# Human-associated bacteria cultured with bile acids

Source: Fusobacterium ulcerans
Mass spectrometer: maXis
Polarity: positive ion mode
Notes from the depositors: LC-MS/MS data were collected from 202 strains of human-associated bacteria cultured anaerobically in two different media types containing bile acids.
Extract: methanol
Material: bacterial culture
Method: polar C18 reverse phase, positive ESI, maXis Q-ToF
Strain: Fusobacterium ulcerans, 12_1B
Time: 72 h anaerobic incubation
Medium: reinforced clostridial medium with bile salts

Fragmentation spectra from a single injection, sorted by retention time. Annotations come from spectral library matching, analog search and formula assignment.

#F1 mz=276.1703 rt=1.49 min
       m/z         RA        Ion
  276.1735         15 precursor
  260.1477         13
  259.1443         78 C15H19N2O2+
  232.1521          8
  231.1512         42
  214.1205         11
  203.0817         13 C11H11N2O2+
  186.1251         22
  175.0871         63 C10H11N2O+
  168.0881         14
  129.1023         23 C6H13N2O+
  120.0806         84  C8H10N+
  113.0336         10 C4H5N2O2+
  112.0752         24 C6H10NO+
   92.0575          9
   91.0541        100    C7H7+
   86.0973         14  C5H12N+
   84.0802         49  C5H10N+
Interpretation: The ion is C15H22N3O2+. Likely class: Carboxylic acids and derivatives.
Ranked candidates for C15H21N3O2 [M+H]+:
- 0.41 3-(4-aminobutyl)-6-benzylpiperazine-2,5-dione, NCCCCC1NC(=O)C(Cc2ccccc2)NC1=O
- 0.59 none of these

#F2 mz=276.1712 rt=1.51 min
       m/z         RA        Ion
  276.1728         10 precursor
  260.1484         16
  259.1434         85 C15H19N2O2+
  231.1487         46 C14H19N2O+
  214.1266          9
  186.1268         20 C13H16N+
  175.0863         75 C10H11N2O+
  169.1058          8
  168.0906          8
  147.0907         10 C9H11N2+
  130.0658         18   C9H8N+
  129.1025         20 C6H13N2O+
  120.0807        100  C8H10N+
  112.0764         14 C6H10NO+
   95.0476          8
   91.0545         76    C7H7+
   86.0601         12  C4H8NO+
   84.0804         48  C5H10N+
Interpretation: The ion is C15H22N3O2+.
Ranked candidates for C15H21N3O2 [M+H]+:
- 0.41 3-(4-aminobutyl)-6-benzylpiperazine-2,5-dione, NCCCCC1NC(=O)C(Cc2ccccc2)NC1=O
- 0.59 none of these

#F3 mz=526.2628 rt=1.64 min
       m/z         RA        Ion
  526.2654         13 precursor
  508.2517          7 C22H34N7O7+
  437.2087          9
  409.2167          8
  391.2087          7
  341.2181          7
  244.1662          7 C11H22N3O3+
  228.1164          7
  227.1144        100 C9H15N4O3+
  209.1048         18 C11H15NO3+•
  197.0949          5
  187.0713         17 C7H11N2O4+
  169.0589         12
  156.0744          7
  153.1056          6
  138.0654          5 C6H8N3O+
  110.0713         92  C5H8N3+
   86.0963         23  C5H12N+
Interpretation: C22H36N7O8+; most likely C22H35N7O8 as [M+H]+. No structure assigned. Likely class: Polypeptides.
Ranked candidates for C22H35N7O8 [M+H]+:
- 0.14 CCC(C)C(NC(=O)CNC(=O)C(N)CCC(=O)O)C(=O)NC(Cc1cnc[nH]1)C(=O)NC(C)C(=O)O (in silico)
- 0.08 CC(C)CC(NC(=O)CNC(=O)C(N)CCC(=O)O)C(=O)NC(Cc1cnc[nH]1)C(=O)NC(C)C(=O)O
- 0.78 none of these

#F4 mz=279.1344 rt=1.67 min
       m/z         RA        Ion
  158.0275          5
  137.0802          7
  136.0760        100 C8H10NO+
  132.0662          2
  130.0329          3
  129.1023          6
  120.0794          4
  120.0512          2
  119.0486         13   C8H7O+
  116.0706         32 C5H10NO2+
  114.0533          3
  112.0218          3
   91.0543         14    C7H7+
   84.0815          5  C5H10N+
Interpretation: Formula C14H18N2O4, ion [M+H]+. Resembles tyrosyl-proline (NC(Cc1ccc(O)cc1)C(=O)N1CCCC1C(=O)O) but not peak for peak; possibly an isomer.

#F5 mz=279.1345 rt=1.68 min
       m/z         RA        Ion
  158.0273          3
  147.0451          3
  137.0784         10
  136.0756        100 C8H10NO+
  130.0318          4
  129.1028          3
  120.0810          3  C8H10N+
  119.0490         28   C8H7O+
  117.0760          4
  116.0702         41 C5H10NO2+
  112.0208          5
  110.0719          3
  107.0460          3
   92.0570          4
   91.0539         30    C7H7+
   86.0951          3
   86.0615          3
   84.0810          6  C5H10N+
Interpretation: Level 3: C14H18N2O4 | [M+H]+ | tyrosyl-proline or isomer | NC(Cc1ccc(O)cc1)C(=O)N1CCCC1C(=O)O

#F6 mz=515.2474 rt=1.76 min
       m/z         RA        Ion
  303.1395         21
  302.1345        100 C12H20N3O6+
  284.1246         13 C12H18N3O5+
  279.0993          6 C14H11N6O+
  244.1297          8 C10H18N3O4+
  214.1200         16
  205.0822          9
  186.1228         48 C8H16N3O2+
  173.0932          6
  171.0760          6 C7H11N2O3+
  169.0989         11
  155.0816         42 C7H11N2O2+
  148.0605          7 C5H10NO4+
  142.1084          6 C5H12N5+
  141.1012         19
  129.1014         10 C6H13N2O+
  127.0868         23 C6H11N2O+
   84.0800          8  C5H10N+
Interpretation: C21H35N6O9+; most likely C21H34N6O9 as [M+H]+. No structure assigned. Likely class: Carboxylic acids and derivatives.
Ranked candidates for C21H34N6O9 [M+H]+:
- 0.21 CC(C)C(NC(=O)C(N)CC(N)=O)C(=O)N1CCCC1C(=O)NCC(=O)NC(CCC(=O)O)C(=O)O (in silico)
- 0.79 none of these

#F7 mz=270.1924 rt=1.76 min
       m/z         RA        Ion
  270.1914         32 precursor
  253.1638          6
  225.1708          6 C11H21N4O+
  213.1469          5
  212.1474         18
  211.1443        100 C11H19N2O2+
  184.1521          7
  183.1496         88 C10H19N2O+
  166.1229         14 C10H16NO+
  141.1028         11 C7H13N2O+
  138.1300         12
  129.1004          6
  120.0812          6  C8H10N+
  113.1075         10 C6H13N2+
  110.0711          5  C5H8N3+
   98.0594         28  C5H8NO+
   85.0406          6 C3H5N2O+
   84.0801         18  C5H10N+
Interpretation: C12H24N5O2+; most likely C12H23N5O2 as [M+H]+. No structure assigned. Likely class: Carboxylic acids and derivatives.
Ranked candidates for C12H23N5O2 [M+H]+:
- 0.49 cyclo(L-Leu-Arg), CC(C)CC1NC(=O)C(CCCNC(=N)N)NC1=O
- 0.08 CCC(C)C1NC(=O)C(CCCNC(=N)N)NC1=O (in silico)
- 0.43 none of these

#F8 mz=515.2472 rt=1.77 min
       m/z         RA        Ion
  303.1380         17
  302.1350        100 C12H20N3O6+
  284.1245          4
  244.1343          5 C15H18NO2+
  205.0836          6 C8H9N6O+
  187.1094          3
  186.1229         49 C8H16N3O2+
  173.0941          4
  169.0948         15 C6H11N5O+•
  156.0886          5 C5H10N5O+
  155.0818         18 C7H11N2O2+
  148.0609          9
  141.1019         14 C7H13N2O+
  136.0742          5
  129.0985          4
  127.0868         15 C6H11N2O+
  110.0707          5  C5H8N3+
   86.0633          4
Interpretation: C21H35N6O9+; most likely C21H34N6O9 as [M+H]+. No structure assigned.
Ranked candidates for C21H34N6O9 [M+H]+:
- 0.21 CC(C)C(NC(=O)C(N)CC(N)=O)C(=O)N1CCCC1C(=O)NCC(=O)NC(CCC(=O)O)C(=O)O (in silico)
- 0.79 none of these

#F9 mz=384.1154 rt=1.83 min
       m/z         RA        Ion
  253.0774         13
  252.0726        100 C9H10N5O4+
  244.1304          4
  240.1375          3
  234.0619         16
  215.1402          7
  207.0676          3
  206.0708          9 C13H8N3+
  192.0526         11
  188.0558         13
  181.0963          4
  173.0956          4
  162.0777         18  C7H8N5+
  143.0817          5
  136.0733         23
  129.1033         11
  127.0859          3
   84.0802          6
Interpretation: Formula C14H17N5O8, ion [M+H]+. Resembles S-N6-succinyladenosine (O=C(O)CC(Nc1ncnc2c1ncn2C1OC(CO)C(O)C1O)C(=O)O) but not peak for peak; possibly an isomer.

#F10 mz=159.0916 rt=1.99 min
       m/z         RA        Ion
  159.0907         16
  157.0841          5
  143.0736         15 C10H9N+•
  142.0656         21  C10H8N+
  132.0812        100  C9H10N+
  131.0723          6
  130.0651         95   C9H8N+
  125.0032         10
  118.0636         20
  117.0577         80  C8H7N+•
  116.0511         13
  115.0542         44    C9H7+
  107.9501          8
  105.0704         13    C8H9+
   95.0887          8
   90.9493          7
   90.0496          8
   89.0386          6    C7H5+
Interpretation: C10H11N2+; most likely C10H10N2 as [M+H]+. No structure assigned. Likely class: Indoles and derivatives.
Ranked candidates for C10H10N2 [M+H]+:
- 0.39 1,2,3,4-tetrahydropyrrolo[2,3-b]indole, c1ccc2c3c([nH]c2c1)NCC3
- 0.10 3-(aziridin-2-yl)-1H-indole, c1ccc2c(C3CN3)c[nH]c2c1
- 0.06 2-(1H-indol-3-yl)ethanimine, N=CCc1c[nH]c2ccccc12
- 0.45 none of these

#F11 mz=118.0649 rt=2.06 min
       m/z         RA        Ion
  118.0647         42
  116.0595          4
  115.0519          2
   92.0576          5
   91.0542        100    C7H7+
   90.0444         12
   89.0379         27    C7H5+
Interpretation: The ion is C8H8N+.

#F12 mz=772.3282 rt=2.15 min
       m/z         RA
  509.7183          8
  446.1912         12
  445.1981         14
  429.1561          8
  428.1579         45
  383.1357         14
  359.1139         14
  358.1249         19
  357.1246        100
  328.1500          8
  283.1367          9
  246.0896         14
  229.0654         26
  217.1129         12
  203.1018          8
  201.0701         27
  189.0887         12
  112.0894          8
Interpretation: No confident match or formula.

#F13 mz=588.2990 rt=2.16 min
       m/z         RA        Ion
  384.1887         19 C16H26N5O6+
  374.2027         10
  356.1911         11
  339.1643          7
  303.1300         60
  286.1223         28
  285.1199        100 C11H17N4O5+
  275.1349         15 C10H19N4O5+
  268.0940         22
  267.1099         11
  259.1017         11 C8H19O9+
  258.1136          8 C15H16NO3+
  257.1244         15
  203.0829          7
  202.0814         99 C7H12N3O4+
  187.1080         79 C8H15N2O3+
  157.0603          9 C6H9N2O3+
  115.0534          8    C9H7+
Interpretation: C24H42N7O10+; most likely C24H41N7O10 as [M+H]+. No structure assigned.

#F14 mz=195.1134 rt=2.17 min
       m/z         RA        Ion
  195.1140         45 precursor
  185.0245          8
  165.1045         12
  151.1228         10 C9H15N2+
  150.1031         11
  144.9640          7
  138.9517          7
  136.0489          6
  135.0914          7 C8H11N2+
  135.0437         95  C8H7O2+
  133.9435          7
  124.1150          8
  121.0521          8
  115.0533          6    C9H7+
  112.0278          7
  107.0487         61   C7H7O+
   98.0597        100  C5H8NO+
   80.0538          8
Interpretation: The ion is C10H15N2O2+.

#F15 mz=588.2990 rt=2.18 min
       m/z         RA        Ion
  402.1955          7
  384.1886         24
  374.2074          7 C20H28N3O4+
  356.1911          9
  303.1309         57 C11H19N4O6+
  286.1231         24
  285.1186        100
  268.0931         28
  259.1016         11 C8H19O9+
  257.1245         12
  203.0862          8
  202.0820         75 C7H12N3O4+
  198.0892          8
  187.1077         77 C8H15N2O3+
  185.0546          7
  174.0890          7
  157.0612          7 C6H9N2O3+
  115.0506         12 C4H7N2O2+
Interpretation: C24H42N7O10+; most likely C24H41N7O10 as [M+H]+. No structure assigned.

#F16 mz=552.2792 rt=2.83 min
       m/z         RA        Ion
  552.2791        100 precursor
  441.2017          3
  440.1982         26
  439.1955         77
  438.2129          8
  342.1438         21
  326.2082         10
  324.1316          5
  296.1371          7 C15H19N3NaO2+
  245.1283          5 C14H17N2O2+
  230.1609          2
  229.1550          9
  200.1388          4 C9H18N3O2+
  195.0766          2
  136.0786          3
  120.0809          3  C8H10N+
  110.0710          3
   86.0969          4  C5H12N+
Interpretation: C27H39N5NaO6+; most likely C27H39N5O6 as [M+Na]+. No structure assigned.
Ranked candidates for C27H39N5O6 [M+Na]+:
- 0.48 CCC(C)C(NC(=O)C1CCCN1C(=O)C(Cc1ccccc1)NC(=O)C1CCCN1C(=O)CN)C(=O)O
- 0.11 CC(C)CC(NC(=O)C1CCCN1C(=O)C(Cc1ccccc1)NC(=O)C1CCCN1C(=O)CN)C(=O)O
- 0.41 none of these

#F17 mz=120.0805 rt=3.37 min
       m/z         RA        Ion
  120.0796         22 precursor
  118.0869         10
  118.0653         12
  117.9591          3
  105.0446         14
  104.0586         20
  103.0543        100    C8H7+
  102.0463         12   C8H6+•
   95.0500         20
   94.0769          4
   93.0701         11    C7H9+
   92.0577         10
   91.0536         48    C7H7+
   81.0327          5
   78.9800          4
   77.0386         39    C6H5+
Interpretation: The ion is C8H10N+.

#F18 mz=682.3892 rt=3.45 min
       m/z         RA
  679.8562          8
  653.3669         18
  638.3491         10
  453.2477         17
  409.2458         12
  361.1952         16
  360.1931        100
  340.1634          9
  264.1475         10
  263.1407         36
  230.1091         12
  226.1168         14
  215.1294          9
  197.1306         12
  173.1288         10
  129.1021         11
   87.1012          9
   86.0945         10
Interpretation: Unknown.

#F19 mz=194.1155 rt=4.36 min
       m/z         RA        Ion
  181.0638          7
  166.9299          7
  136.0480         12
  135.0433        100  C8H7O2+
  132.9654          7
  109.1003          4   C8H13+
  108.0569         11  C7H8O+•
  107.0487         41   C7H7O+
   92.0425          8
Interpretation: The ion is C11H16NO2+.

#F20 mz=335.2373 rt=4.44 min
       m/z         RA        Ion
  335.2346         13 precursor
  317.2278         24  C24H29+
  291.2117         11  C22H27+
  263.1814         11
  253.1581          7 C18H21O+
  227.1424         59 C16H19O+
  223.1469          9  C17H19+
  210.1359         11
  209.1318        100  C16H17+
  207.1125          5
  199.1474          8  C15H19+
  197.1299          6
  194.1092         12 C15H14+•
  183.1173         22  C14H15+
  171.1187          8
  169.1034          7
  157.1010          9  C12H13+
  155.0848          7  C12H11+
Interpretation: The ion is C24H31O+. May be an in-source fragment.

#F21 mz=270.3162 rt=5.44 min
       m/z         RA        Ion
  270.3162        100 precursor
  254.2509          1
  192.9101          1
  188.8984          1
  187.2213          1
  186.2212         35 C12H28N+
  184.2011          3
  176.0762          1
  142.1592          1
  102.1275          8  C6H16N+
   89.9392          1
   85.1015          2   C6H13+
Interpretation: The ion is C18H40N+.

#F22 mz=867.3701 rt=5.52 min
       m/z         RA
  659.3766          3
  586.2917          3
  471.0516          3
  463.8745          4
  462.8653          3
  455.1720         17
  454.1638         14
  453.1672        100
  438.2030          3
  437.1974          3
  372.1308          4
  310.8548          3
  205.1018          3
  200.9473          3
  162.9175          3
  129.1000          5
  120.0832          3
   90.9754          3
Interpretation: Unassigned.

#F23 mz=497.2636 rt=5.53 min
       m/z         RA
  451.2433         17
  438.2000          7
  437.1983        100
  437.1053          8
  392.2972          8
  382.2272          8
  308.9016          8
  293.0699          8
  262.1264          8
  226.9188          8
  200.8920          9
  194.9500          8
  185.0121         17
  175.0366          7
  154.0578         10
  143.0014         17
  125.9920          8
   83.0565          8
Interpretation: Not annotated.

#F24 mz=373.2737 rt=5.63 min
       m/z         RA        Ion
  373.2705         15 precursor
  356.2678         30
  355.2639        100 C24H35O2+
  337.2522         13 C24H33O+
  255.1779         11
  247.1656         19
  245.1530         10 C16H21O2+
  213.1618         17
  185.1315         18  C14H17+
  181.1222         11 C11H17O2+
  161.1335         24
  149.0952         12 C10H13O+
  145.0982         16
  135.1167         14  C10H15+
  119.0852         10   C9H11+
  107.0882         22
  105.0743         11
   93.0684         15
Interpretation: The ion is C24H37O3+. Likely class: Steroids and steroid derivatives.
Ranked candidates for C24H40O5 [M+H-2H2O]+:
- 0.21 1,3,12-Trihydroxycholan-24-oic acid, CC(CCC(=O)O)C1CCC2C3CCC4CC(O)CC(O)C4(C)C3CC(O)C12C
- 0.79 none of these

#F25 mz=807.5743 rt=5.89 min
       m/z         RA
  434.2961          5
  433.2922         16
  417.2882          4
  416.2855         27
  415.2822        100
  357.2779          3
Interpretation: The ion is C48H80NaO8+.

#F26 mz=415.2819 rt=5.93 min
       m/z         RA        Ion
  415.2819        100 precursor
  413.2349          4
  358.2847          9
  357.2785         28
  229.1968          3
  221.1561          4
  215.1803          5  C16H23+
  201.1648          3  C15H21+
  195.1393          4
  163.1492          4
  161.1330          5  C12H17+
  159.1169          3  C12H15+
  149.1330          3  C11H17+
  147.1183          6
  135.1168          5  C10H15+
  133.1021          3  C10H13+
   95.0860          4   C7H11+
   81.0705          4    C6H9+
Interpretation: The ion is C24H40NaO4+. Likely class: Steroids and steroid derivatives.

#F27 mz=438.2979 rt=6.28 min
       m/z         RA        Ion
  438.2999          5 precursor
  420.2832          5
  383.2730          3
  365.2610          3
  364.2599          7 C18H39NO4P+
  340.3213          4
  285.2965          7
  284.2947         26 C18H38NO+
  267.2869         28
  266.2844        100 C18H36N+
  184.8885          2
  155.0112          9 C3H8O5P+
  102.0877          2
   98.0943          4
   84.0803          7  C5H10N+
Interpretation: C21H45NO6P+; most likely C21H44NO6P as [M+H]+. No structure assigned. Likely class: Glycerophospholipids.

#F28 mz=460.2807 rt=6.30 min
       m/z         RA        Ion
  460.2786          7 precursor
  458.3388          2
  419.2489          9
  418.2377         29
  417.2363        100 C19H39NaO6P+
  401.2362          2
  400.2374          9
  399.2256          5 C19H37NaO5P+
  337.2717          8 C19H38NaO3+
  319.2572          3
  266.2830          3
  231.0941          2
  196.0055          3
  194.9950          3
  176.9923         39 C3H7NaO5P+
  145.9985          9 C2H6NNaO3P+
  128.9559          2
  120.9676          8 C2H2O4P+
Interpretation: The ion is C21H44NNaO6P+. Likely class: Glycerophospholipids.
